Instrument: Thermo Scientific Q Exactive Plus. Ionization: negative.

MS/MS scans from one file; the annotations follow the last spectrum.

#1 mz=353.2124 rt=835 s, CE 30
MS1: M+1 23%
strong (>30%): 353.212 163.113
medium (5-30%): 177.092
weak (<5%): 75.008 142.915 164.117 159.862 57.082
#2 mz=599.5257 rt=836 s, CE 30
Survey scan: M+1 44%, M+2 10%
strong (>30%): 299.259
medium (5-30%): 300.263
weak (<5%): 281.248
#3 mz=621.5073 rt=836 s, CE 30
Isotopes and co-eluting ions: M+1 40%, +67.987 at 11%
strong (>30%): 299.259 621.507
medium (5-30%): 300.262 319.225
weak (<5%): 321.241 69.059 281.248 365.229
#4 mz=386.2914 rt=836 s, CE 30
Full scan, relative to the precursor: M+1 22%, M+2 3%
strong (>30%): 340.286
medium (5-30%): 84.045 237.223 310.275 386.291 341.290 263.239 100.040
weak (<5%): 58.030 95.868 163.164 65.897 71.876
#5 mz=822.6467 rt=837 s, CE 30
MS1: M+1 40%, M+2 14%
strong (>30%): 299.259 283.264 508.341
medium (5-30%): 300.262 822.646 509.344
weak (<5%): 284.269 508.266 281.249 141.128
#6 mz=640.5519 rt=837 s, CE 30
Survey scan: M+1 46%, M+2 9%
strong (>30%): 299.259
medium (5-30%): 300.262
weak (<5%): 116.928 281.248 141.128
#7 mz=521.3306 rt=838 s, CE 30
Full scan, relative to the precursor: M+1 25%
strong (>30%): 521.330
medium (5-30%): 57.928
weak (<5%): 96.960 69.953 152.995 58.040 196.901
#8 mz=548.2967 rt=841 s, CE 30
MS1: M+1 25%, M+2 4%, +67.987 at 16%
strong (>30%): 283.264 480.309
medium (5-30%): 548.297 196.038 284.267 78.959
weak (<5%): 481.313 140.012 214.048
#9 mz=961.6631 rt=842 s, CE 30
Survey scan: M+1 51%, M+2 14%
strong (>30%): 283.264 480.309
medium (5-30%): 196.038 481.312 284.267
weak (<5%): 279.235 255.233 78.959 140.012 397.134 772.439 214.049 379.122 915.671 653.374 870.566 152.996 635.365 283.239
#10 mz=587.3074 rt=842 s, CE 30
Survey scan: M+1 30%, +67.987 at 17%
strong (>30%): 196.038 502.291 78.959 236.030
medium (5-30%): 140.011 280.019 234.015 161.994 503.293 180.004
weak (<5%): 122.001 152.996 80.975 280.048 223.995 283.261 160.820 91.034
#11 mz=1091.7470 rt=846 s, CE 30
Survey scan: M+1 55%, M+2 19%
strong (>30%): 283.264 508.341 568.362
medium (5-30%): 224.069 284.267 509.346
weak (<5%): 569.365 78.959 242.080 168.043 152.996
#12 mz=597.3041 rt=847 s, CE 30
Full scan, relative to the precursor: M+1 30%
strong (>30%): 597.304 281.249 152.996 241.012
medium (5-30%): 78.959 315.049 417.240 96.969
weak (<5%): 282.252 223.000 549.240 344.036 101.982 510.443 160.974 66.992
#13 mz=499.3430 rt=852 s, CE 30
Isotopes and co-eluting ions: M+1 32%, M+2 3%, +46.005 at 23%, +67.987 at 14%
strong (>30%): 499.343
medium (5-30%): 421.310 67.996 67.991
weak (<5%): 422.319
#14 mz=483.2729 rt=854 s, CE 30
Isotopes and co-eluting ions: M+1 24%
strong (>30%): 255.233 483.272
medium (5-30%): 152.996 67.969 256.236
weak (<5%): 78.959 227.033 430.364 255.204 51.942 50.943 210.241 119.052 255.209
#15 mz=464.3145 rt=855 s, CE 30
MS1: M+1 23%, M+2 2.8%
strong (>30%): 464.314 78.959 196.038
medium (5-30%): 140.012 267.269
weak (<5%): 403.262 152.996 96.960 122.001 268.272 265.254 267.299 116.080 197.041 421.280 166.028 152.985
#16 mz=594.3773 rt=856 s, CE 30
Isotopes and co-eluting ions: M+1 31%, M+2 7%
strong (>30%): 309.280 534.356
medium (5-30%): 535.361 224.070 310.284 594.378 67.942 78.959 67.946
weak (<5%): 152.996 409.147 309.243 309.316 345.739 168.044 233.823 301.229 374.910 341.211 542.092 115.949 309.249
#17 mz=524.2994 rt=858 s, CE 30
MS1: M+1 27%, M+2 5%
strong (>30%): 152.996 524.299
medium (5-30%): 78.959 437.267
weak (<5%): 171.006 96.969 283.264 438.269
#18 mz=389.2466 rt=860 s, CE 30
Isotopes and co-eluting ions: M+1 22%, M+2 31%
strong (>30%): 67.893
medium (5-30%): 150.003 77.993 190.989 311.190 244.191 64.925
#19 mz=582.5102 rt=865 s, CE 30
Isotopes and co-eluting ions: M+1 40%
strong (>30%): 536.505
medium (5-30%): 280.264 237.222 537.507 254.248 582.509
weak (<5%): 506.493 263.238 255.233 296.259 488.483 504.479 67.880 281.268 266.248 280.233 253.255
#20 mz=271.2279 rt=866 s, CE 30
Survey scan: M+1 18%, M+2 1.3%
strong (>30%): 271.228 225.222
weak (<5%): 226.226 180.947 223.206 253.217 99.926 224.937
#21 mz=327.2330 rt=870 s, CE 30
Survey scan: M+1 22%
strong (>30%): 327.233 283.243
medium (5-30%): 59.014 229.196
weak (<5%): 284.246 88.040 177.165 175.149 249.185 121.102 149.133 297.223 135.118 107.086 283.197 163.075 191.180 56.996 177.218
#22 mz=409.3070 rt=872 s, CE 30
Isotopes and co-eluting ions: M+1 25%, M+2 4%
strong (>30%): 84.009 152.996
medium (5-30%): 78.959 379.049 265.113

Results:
1 (353.2124): Likely formula C23H30O3 ([M-H]-, ion C23H29O3-). Likely class: Benzene and substituted derivatives.
Fragment ions: m/z 353.212 C23H29O3- precursor; m/z 177.092 C11H13O2-; m/z 163.113 C11H15O-
Chance of each structure for C23H30O3 [M-H]-: Cc1cc(Cc2cc(C)cc(C(C)(C)C=O)c2O)c(O)c(C(C)(C)C)c1 (in silico) 0.10; Cc1cc(C(C)(C)C)cc(Cc2cc(C(C)(C)C)cc(C=O)c2O)c1O 0.09; Cc1cc(Cc2cc(C=O)cc(C(C)(C)C)c2O)c(O)c(C(C)(C)C)c1 (in silico) 0.04; bis(3-tert-butyl-2-hydroxy-5-methylphenyl)methanone, Cc1cc(C(=O)c2cc(C)cc(C(C)(C)C)c2O)c(O)c(C(C)(C)C)c1 0.03; none of these 0.74
2 (599.5257): The ion is C36H71O6-.
Fragment ions: m/z 299.259 C18H35O3-
3 (621.5073): The ion is C36H70NaO6-. Another ion of the same compound would help confirm this. (p = 0.97).
Fragment ions: m/z 621.507 C36H70NaO6- precursor; m/z 321.241 C18H34NaO3-; m/z 319.225 C18H32NaO3-; m/z 299.259 C18H35O3-
4 (386.2914): The ion is C21H40NO5-. Likely class: Sphingolipids.
Fragment ions: m/z 386.291 C21H40NO5- precursor; m/z 340.286 C20H38NO3-; m/z 310.275 C19H36NO2-; m/z 263.239 C18H31O-; m/z 237.223 C16H29O-; m/z 100.040 C4H6NO2-; m/z 84.045 C4H6NO-
5 (822.6467): Unassigned.
6 (640.5519): Best ion formula, uncertain: C38H74NO6-. (p = 0.52).
Fragment ions: m/z 299.259 C18H35O3-
7 (521.3306): No annotation.
8 (548.2967): Unassigned.
9 (961.6631): Unknown.
10 (587.3074): Unassigned.
11 (1091.7470): No confident match or formula.
12 (597.3041): Level 3: LPI 18:1 | C27H51O12P | [M-H]-.
Fragment ions: m/z 597.304 C27H50O12P- precursor; m/z 417.240 C21H38O6P-; m/z 315.049 C9H16O10P-; m/z 281.249 C18H33O2-; m/z 241.012 C6H10O8P-; m/z 152.996 C3H6O5P-; m/z 96.969 H2O4P-; m/z 78.959 O3P-
13 (499.3430): The ion is C31H47O5-. (p = 0.91).
Fragment ions: m/z 499.343 C31H47O5- precursor; m/z 422.319 C29H42O2-•; m/z 421.310 C29H41O2-; m/z 67.991 C3O2-•
14 (483.2729): Level 3: LPG 16:0 | C22H45O9P | [M-H]-.
Fragment ions: m/z 483.272 C22H44O9P- precursor; m/z 255.233 C16H31O2-; m/z 152.996 C3H6O5P-
15 (464.3145): The ion is C23H47NO6P-. Likely class: Glycerophospholipids. (p = 1.00).
Fragment ions: m/z 464.314 C23H47NO6P- precursor; m/z 403.262 C21H40O5P-; m/z 267.269 C18H35O-; m/z 196.038 C5H11NO5P-; m/z 152.996 C3H6O5P-; m/z 140.012 C2H7NO4P-; m/z 78.959 O3P-
16 (594.3773): Fragments are those of a lysophosphatidylcholine. Mass fits LPC 20:1, C28H56NO7P, as [M+HCOO]-.
Fragment ions: m/z 594.378 C29H57NO9P- precursor; m/z 534.356 C27H53NO7P-; m/z 309.280 C20H37O2-; m/z 224.070 C7H15NO5P-; m/z 78.959 O3P-
17 (524.2994): C24H48NO9P, seen as [M-H]-: LPS 18:0. (lysophosphatidylserine).
Fragment ions: m/z 524.299 C24H47NO9P- precursor; m/z 437.267 C21H42O7P-; m/z 283.264 C18H35O2-; m/z 171.006 C3H8O6P-; m/z 152.996 C3H6O5P-; m/z 78.959 O3P-
18 (389.2466): Unknown.
19 (582.5102): [M+HCOO]- of C34H67NO3. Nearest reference: Cer 34:1;O2; the fit is partial. (ceramide).
Fragment ions: m/z 582.509 C35H68NO5- precursor; m/z 536.505 C34H66NO3-; m/z 488.483 C33H62NO-; m/z 280.264 C18H34NO-; m/z 237.222 C16H29O-
20 (271.2279): The ion is C16H31O3-. Likely class: Fatty Acyls.
Fragment ions: m/z 271.228 C16H31O3- precursor; m/z 225.222 C15H29O-
21 (327.2330): [M-H]- of FA 22:6, C22H32O2. (p = 0.94).
Fragment ions: m/z 327.233 C22H31O2- precursor; m/z 283.243 C21H31-; m/z 229.196 C17H25-; m/z 177.165 C13H21-; m/z 59.014 C2H3O2-
22 (409.3070): No confident match or formula.
